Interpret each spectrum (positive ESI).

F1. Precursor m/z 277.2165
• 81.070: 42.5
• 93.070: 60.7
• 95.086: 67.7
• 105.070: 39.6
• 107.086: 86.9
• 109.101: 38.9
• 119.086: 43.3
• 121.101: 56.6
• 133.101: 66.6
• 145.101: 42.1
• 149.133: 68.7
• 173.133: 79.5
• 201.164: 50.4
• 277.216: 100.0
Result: Ion formula C18H29O2+; adduct and structure open. (p = 1.00). RT 233 s.

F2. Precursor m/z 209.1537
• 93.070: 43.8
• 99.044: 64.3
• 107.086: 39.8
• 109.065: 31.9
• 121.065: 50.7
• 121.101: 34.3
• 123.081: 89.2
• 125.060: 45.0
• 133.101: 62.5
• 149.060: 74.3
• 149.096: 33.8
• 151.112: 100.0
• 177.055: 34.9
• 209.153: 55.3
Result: Ion formula C13H21O2+; adduct and structure open. (p = 1.00). RT 252 s.

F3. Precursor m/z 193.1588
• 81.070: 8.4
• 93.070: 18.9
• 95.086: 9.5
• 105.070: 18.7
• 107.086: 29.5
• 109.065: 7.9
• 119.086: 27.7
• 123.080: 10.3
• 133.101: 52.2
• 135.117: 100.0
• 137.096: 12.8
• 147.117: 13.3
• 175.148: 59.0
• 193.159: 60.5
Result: C13H21O+; most likely C13H20O as [M+H]+. No structure assigned. (p = 0.79). RT 238 s.
Possible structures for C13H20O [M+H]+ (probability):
- Ionone, CC(=O)C=CC1C(C)=CCCC1(C)C 10%
- 1-(3-methyl-6-prop-1-en-2-ylcyclohex-2-en-1-yl)propan-2-one, C=C(C)C1CCC(C)=CC1CC(C)=O 5%
- pseudoionone, CC(=O)C=CC=C(C)CCC=C(C)C 4%
- none of these 81%

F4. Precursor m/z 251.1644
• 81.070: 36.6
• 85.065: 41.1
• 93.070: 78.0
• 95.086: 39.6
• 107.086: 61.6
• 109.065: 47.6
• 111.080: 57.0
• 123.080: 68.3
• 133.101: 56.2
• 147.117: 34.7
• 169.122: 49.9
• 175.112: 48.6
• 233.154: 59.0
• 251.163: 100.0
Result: Ion formula C15H23O3+; adduct and structure open. (p = 0.99). RT 243 s.
Possible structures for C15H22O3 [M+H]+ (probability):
- CC(=O)C=CC1C(C2(C)CCC(=O)O2)CC1(C)C 5%
- pentadeca-3,12-diene-2,8,14-trione, CC(=O)C=CCCCC(=O)CCCC=CC(C)=O 5%
- none of these 90%

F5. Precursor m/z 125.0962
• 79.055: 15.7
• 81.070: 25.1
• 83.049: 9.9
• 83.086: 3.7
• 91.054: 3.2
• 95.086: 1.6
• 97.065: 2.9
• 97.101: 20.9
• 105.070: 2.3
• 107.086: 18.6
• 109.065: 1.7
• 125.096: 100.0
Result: Ion formula C8H13O+; adduct and structure open. (p = 1.00). RT 259 s.

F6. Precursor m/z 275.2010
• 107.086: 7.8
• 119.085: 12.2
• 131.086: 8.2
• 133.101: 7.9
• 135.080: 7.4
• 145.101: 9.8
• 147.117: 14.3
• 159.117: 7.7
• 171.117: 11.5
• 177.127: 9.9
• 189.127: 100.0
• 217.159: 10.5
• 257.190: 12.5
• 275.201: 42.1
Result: Ion formula C18H27O2+; adduct and structure open. (p = 1.00). RT 229 s.

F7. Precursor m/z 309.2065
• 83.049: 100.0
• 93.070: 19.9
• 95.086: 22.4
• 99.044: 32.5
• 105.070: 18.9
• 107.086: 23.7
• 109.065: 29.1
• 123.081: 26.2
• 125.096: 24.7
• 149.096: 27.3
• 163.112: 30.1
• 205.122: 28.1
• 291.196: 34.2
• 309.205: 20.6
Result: Ion formula C18H29O4+; adduct and structure open. (p = 0.99). RT 233 s.

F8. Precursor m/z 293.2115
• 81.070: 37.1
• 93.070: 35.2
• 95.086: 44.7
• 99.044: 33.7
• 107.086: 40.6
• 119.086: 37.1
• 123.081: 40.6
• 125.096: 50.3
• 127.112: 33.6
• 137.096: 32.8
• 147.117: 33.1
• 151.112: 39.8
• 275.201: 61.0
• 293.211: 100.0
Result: Ion formula C18H29O3+; adduct and structure open. Class: Fatty Acyls. (p = 1.00). RT 253 s.

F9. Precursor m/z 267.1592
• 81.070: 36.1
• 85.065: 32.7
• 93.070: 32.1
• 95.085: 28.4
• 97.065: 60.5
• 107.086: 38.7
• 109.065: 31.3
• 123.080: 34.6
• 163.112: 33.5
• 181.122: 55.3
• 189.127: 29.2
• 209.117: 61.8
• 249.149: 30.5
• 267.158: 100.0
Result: Ion formula C15H23O4+; adduct and structure open. (p = 1.00). RT 231 s.

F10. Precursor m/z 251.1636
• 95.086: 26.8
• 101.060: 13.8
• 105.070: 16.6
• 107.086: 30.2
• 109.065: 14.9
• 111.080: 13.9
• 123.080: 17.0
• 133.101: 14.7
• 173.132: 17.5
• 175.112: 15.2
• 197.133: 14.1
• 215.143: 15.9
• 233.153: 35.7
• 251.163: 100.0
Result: Ion formula C15H23O3+; adduct and structure open. (p = 1.00). RT 231 s.

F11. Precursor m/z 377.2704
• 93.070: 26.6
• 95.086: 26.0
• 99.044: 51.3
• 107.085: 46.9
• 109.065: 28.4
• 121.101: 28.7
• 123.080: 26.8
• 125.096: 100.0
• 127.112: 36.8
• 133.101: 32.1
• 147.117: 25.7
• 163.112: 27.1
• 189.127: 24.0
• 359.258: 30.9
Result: Ion formula probably C23H37O4+. This ion alone may not settle the call. (p = 0.80). RT 244 s.

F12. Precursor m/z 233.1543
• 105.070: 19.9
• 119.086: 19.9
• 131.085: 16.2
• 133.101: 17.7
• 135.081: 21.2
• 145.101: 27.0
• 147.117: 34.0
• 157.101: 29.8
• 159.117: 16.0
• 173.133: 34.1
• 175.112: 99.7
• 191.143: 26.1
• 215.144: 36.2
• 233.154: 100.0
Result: Ion formula C15H21O2+; adduct and structure open. (p = 1.00). RT 254 s.

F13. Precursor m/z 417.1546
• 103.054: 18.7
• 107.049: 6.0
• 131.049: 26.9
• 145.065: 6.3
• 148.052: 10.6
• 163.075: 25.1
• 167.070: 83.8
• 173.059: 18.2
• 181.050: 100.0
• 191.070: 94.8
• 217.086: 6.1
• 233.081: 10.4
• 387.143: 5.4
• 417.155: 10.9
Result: Ion formula C22H25O8+; adduct and structure open. (p = 0.97). RT 230 s.

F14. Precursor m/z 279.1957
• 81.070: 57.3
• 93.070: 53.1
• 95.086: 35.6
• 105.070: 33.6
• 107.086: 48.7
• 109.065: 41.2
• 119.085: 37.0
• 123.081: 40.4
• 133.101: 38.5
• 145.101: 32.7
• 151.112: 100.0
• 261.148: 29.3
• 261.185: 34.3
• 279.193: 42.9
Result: Ion formula C17H27O3+; adduct and structure open. (p = 1.00). RT 257 s.

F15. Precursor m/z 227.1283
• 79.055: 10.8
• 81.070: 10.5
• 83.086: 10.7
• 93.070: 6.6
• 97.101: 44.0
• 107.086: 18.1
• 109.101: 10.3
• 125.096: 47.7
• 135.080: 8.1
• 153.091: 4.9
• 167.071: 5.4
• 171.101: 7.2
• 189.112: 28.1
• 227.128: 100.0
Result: Ion formula C12H19O4+; adduct and structure open. May be an in-source fragment. (p = 1.00). RT 258 s.

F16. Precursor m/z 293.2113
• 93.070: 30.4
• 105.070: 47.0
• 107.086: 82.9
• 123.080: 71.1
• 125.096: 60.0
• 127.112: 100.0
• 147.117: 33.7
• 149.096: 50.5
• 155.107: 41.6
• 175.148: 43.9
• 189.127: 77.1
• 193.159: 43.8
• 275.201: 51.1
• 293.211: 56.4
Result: Ion formula C18H29O3+; adduct and structure open. (p = 1.00). RT 227 s.

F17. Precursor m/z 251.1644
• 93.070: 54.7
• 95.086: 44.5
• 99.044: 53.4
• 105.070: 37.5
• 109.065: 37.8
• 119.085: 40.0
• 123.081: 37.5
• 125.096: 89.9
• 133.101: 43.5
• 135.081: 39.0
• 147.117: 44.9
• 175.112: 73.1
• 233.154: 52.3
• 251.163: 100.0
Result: C15H23O3+; most likely C15H22O3 as [M+H]+. No structure assigned. (p = 0.78). RT 255 s.

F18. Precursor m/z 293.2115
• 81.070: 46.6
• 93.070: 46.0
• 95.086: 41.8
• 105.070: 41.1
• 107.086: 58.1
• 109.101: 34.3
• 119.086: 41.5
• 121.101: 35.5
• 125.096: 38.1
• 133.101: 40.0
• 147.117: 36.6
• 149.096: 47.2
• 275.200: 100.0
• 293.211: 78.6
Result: Ion formula C18H29O3+; adduct and structure open. Class: Fatty Acyls. (p = 1.00). RT 239 s.

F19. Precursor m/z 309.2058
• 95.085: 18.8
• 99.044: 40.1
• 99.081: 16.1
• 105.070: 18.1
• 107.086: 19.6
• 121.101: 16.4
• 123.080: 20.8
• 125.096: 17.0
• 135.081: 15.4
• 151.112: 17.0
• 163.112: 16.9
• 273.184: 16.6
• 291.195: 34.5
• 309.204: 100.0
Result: Ion formula C18H29O4+; adduct and structure open. (p = 1.00). RT 252 s.

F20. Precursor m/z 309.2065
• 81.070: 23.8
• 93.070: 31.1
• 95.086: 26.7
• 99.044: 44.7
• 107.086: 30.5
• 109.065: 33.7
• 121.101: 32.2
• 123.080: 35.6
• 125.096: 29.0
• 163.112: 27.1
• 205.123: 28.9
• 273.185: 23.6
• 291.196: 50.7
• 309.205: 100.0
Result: Ion formula C18H29O4+; adduct and structure open. (p = 1.00). RT 240 s.

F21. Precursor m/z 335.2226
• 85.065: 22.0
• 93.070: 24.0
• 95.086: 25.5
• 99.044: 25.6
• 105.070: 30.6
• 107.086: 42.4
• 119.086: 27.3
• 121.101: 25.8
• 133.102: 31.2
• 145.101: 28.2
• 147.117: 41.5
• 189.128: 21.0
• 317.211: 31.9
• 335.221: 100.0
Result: Level 3: related to the [M+H]+ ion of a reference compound, CC1=CC(=O)C(=O)C(C)CC(CO)C(C)CC2C=C(C)C2CC1, with +O (+15.9949 Da). Formula C20H30O4, [M+H]+. Treat the relationship as a lead only. RT 254 s.

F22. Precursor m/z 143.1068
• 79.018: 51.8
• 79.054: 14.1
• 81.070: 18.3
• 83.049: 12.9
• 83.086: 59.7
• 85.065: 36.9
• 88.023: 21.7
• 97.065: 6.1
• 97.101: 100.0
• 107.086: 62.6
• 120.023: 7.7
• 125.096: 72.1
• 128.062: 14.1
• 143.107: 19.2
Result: Ion formula C8H15O2+; adduct and structure open. (p = 1.00). RT 239 s.

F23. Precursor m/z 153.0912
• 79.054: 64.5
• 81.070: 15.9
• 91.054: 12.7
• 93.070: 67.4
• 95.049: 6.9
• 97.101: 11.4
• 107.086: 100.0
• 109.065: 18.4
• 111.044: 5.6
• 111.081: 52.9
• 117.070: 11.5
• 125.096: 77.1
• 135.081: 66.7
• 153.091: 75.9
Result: Ion formula C9H13O2+; adduct and structure open. (p = 0.92). RT 259 s.

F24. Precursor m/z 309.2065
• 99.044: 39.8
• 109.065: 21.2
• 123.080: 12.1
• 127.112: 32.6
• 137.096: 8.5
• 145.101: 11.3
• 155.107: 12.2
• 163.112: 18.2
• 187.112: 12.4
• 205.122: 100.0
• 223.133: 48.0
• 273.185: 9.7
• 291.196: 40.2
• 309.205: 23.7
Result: Ion formula C18H29O4+; adduct and structure open. (p = 0.99). RT 246 s.

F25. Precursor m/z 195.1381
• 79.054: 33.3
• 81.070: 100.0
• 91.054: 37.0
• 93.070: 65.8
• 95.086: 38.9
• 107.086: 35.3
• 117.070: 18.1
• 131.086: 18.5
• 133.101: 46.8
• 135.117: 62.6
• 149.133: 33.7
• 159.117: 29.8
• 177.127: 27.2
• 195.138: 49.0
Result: Ion formula C12H19O2+; adduct and structure open. (p = 1.00). RT 249 s.

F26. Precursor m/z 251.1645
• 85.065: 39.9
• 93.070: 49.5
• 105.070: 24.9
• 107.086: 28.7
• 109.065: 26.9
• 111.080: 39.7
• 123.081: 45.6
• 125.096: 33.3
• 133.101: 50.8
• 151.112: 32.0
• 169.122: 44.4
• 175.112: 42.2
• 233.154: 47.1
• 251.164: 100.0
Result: Ion formula C15H23O3+; adduct and structure open. (p = 1.00). RT 250 s.

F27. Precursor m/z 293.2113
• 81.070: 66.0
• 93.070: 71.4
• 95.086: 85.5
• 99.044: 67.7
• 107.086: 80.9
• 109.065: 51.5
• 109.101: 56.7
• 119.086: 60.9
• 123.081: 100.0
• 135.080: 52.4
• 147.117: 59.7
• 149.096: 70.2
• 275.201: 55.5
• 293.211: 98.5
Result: Ion formula C18H29O3+; adduct and structure open. (p = 1.00). RT 260 s.

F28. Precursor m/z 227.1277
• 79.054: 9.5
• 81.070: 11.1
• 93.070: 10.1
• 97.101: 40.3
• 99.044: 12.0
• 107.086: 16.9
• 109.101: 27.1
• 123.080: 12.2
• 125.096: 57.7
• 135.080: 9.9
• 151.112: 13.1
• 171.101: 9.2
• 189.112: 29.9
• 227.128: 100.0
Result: Ion formula C12H19O4+; adduct and structure open. (p = 0.99). RT 247 s.

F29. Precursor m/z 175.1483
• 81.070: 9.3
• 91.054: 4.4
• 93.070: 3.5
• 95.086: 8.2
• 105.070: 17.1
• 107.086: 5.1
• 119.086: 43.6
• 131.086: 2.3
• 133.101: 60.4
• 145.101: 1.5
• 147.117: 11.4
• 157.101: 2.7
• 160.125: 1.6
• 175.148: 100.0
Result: Ion formula C13H19+; adduct and structure open. (p = 1.00). RT 232 s.

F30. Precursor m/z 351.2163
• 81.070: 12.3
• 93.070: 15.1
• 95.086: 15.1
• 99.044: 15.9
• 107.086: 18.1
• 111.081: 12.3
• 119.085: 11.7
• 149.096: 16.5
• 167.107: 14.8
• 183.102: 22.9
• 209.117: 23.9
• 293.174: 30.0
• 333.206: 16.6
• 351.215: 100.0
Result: Ion formula C20H31O5+; adduct and structure open. (p = 1.00). RT 236 s.

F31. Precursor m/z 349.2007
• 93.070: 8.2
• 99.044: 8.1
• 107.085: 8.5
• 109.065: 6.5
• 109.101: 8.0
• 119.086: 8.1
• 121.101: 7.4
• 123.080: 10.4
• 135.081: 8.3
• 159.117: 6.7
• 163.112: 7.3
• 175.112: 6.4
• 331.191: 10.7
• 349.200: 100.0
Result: Ion formula C20H29O5+; adduct and structure open. (p = 0.99). RT 261 s.

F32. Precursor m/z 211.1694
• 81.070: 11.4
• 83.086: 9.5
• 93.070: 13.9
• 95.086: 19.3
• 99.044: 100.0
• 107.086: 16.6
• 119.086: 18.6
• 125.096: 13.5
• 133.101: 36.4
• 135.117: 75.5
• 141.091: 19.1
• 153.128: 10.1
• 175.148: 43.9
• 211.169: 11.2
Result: C13H23O2+; most likely C13H22O2 as [M+H]+. No structure assigned. (p = 0.98). RT 234 s.

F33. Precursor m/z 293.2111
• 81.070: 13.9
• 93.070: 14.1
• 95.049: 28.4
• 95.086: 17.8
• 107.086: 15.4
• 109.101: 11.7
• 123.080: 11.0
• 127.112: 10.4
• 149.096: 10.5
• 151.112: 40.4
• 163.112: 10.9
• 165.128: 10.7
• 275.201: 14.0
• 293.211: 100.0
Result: Ion formula C18H29O3+; adduct and structure open. (p = 1.00). RT 266 s.

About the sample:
Source given for the study: Homo sapiens
MS platform: Q Exactive
Material: surface swab
Extract: ethanol
Setting: house
Title: Homechem LCMS data
Tags: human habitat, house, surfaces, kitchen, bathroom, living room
